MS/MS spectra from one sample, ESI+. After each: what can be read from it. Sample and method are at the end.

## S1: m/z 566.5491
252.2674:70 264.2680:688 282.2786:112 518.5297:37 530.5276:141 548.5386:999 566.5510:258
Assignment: Peaks explained: 548.5386 C36H70NO2+, 530.5276 C36H68NO+, 264.2680 C18H34N+. Fragments are those of a ceramide. Mass fits Cer 18:1;O2/18:0, C36H71NO3, as [M+H]+. Retention 7.4 min.

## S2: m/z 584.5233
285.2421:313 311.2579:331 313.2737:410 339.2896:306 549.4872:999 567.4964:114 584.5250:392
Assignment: Assigned ions: 549.4872 C35H65O4+, 313.2737 C19H37O3+. DG 32:1, C35H66O5, [M+NH4]+; diacylglycerol by its class-specific fragments. Sum composition; the individual chains are not resolved. Retention 7.4 min.

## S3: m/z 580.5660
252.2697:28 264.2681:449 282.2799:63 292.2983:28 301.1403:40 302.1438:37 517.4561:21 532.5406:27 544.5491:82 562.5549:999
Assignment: Fragments: 562.5549 C37H72NO2+, 282.2799 C18H36NO+, 264.2681 C18H34N+. Fragments are those of a ceramide. Mass fits Cer 18:1;O2/19:0, C37H73NO3, as [M+H]+. Retention 7.6 min.

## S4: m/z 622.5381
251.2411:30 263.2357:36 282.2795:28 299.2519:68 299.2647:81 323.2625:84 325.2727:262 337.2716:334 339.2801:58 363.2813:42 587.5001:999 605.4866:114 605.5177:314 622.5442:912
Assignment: Level 3: DG 17:1_18:2 | C38H68O5 | [M+NH4]+. Retention 7.4 min.

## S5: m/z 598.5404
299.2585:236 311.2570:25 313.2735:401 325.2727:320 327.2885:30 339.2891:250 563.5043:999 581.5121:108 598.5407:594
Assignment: Main product ions: 563.5043 C36H67O4+, 313.2735 C19H37O3+. [M+NH4]+ of DG 33:1, C36H68O5 (rule-based lipid annotation). Retention 7.7 min.

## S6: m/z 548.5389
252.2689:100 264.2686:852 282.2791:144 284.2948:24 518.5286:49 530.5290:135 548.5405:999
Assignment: Fragment formulas: 282.2791 C18H36NO+, 264.2686 C18H34N+. The ion is C36H70NO2+. Estimated probability 1.00. Retention 7.4 min.

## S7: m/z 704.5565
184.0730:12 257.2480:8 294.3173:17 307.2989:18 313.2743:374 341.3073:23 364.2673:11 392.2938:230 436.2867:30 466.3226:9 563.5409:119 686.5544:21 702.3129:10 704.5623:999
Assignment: Peaks explained: 392.2938 C20H43NO4P+, 313.2743 C19H37O3+, 257.2480 C16H33O2+, 184.0730 C5H15NO4P+. [M+H]+ of C39H78NO7P. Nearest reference: PE O-34:1; the fit is partial. (ether phosphatidylethanolamine). Retention 7.7 min.

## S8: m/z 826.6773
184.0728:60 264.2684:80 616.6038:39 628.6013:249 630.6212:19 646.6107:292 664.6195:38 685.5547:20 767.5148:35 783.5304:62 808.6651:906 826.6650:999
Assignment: C48H92NO9+; most likely C48H91NO9 as [M+H]+. No structure assigned. Estimated probability 0.99. Retention 7.7 min.

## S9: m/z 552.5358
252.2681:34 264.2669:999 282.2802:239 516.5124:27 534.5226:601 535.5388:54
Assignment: Fragment formulas: 534.5226 C35H68NO2+, 282.2802 C18H36NO+, 264.2669 C18H34N+. Cer 18:1;O2/17:0, C35H69NO3, [M+H]+; ceramide by its class-specific fragments. Double-bond positions are not determined. Retention 7.8 min.

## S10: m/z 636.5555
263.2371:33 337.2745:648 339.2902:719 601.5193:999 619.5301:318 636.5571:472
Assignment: Assigned ions: 601.5193 C39H69O4+, 339.2902 C21H39O3+, 337.2745 C21H37O3+. Fragments are those of a diacylglycerol. Mass fits DG 18:1_18:2, C39H70O5, as [M+NH4]+. Double-bond positions are not determined. Retention 7.6 min.

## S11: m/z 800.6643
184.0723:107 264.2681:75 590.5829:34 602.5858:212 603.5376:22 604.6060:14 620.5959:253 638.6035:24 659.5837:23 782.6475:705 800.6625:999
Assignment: Fragments: 782.6475 C46H88NO8+, 620.5959 C40H78NO3+, 602.5858 C40H76NO2+. C46H90NO9+; most likely C46H89NO9 as [M+H]+. No structure assigned. Class: Fatty Acyls. Estimated probability 1.00. Retention 7.7 min.

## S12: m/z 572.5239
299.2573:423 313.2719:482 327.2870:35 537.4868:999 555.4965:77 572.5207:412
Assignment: Fragment formulas: 537.4868 C34H65O4+, 313.2719 C19H37O3+, 299.2573 C18H35O3+. [M+NH4]+ of DG 15:0_16:0, C34H66O5 (rule-based lipid annotation). Branching and the place of the chain on the backbone are not determined. Retention 7.6 min.

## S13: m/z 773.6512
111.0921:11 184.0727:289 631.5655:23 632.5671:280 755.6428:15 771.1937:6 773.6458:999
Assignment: sphingomyelin; SM 39:1;O2; C44H89N2O6P; [M+H]+. Retention 7.5 min.

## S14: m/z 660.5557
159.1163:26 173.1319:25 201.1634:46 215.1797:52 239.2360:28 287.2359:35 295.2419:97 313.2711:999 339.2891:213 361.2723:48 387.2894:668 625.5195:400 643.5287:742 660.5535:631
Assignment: Fragments: 643.5287 C41H71O5+, 625.5195 C41H69O4+, 387.2894 C25H39O3+, 313.2711 C19H37O3+. Level 3: DG 16:0_22:5 | C41H70O5 | [M+NH4]+. Retention 7.6 min.

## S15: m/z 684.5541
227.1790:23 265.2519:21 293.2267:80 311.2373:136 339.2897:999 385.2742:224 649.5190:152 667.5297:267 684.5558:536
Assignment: Fragment formulas: 667.5297 C43H71O5+, 649.5190 C43H69O4+, 385.2742 C25H37O3+, 339.2897 C21H39O3+. diacylglycerol; DG 18:1_22:6; C43H70O5; [M+NH4]+. Retention 7.5 min.

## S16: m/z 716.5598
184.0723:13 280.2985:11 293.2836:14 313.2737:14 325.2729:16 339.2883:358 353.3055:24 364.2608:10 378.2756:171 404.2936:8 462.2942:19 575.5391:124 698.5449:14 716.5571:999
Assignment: Assigned ions: 575.5391 C38H71O3+, 378.2756 C19H41NO4P+, 353.3055 C22H41O3+, 339.2883 C21H39O3+. C40H79NO7P+; most likely C40H78NO7P as [M+H]+. No structure assigned. Class: Glycerophospholipids. Estimated probability 0.99. Retention 7.4 min.

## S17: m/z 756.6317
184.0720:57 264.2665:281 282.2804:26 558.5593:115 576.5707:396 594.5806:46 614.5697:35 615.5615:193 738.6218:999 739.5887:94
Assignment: Fragment formulas: 738.6218 C44H84NO7+, 576.5707 C38H74NO2+, 558.5593 C38H72NO+, 264.2665 C18H34N+. C44H86NO8+; most likely C44H85NO8 as [M+H]+. No structure assigned. Estimated probability 0.98. Retention 7.4 min.

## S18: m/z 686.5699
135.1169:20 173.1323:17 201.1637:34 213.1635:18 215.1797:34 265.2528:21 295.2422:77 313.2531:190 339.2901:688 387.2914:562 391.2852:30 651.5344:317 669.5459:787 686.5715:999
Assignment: Fragments: 669.5459 C43H73O5+, 651.5344 C43H71O4+, 339.2901 C21H39O3+. diacylglycerol; DG 18:1_22:5; C43H72O5; [M+NH4]+. Retention 7.7 min.

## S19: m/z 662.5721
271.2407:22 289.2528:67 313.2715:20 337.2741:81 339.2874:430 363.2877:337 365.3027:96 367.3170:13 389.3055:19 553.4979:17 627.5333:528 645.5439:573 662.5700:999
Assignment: Assigned ions: 645.5439 C41H73O5+, 627.5333 C41H71O4+. DG 18:1_20:3, C41H72O5, [M+NH4]+; diacylglycerol by its class-specific fragments. Retention 7.8 min.

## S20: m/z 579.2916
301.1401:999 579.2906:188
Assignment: The ion is C32H44NaO8+. Estimated probability 0.94. Retention 7.7 min.

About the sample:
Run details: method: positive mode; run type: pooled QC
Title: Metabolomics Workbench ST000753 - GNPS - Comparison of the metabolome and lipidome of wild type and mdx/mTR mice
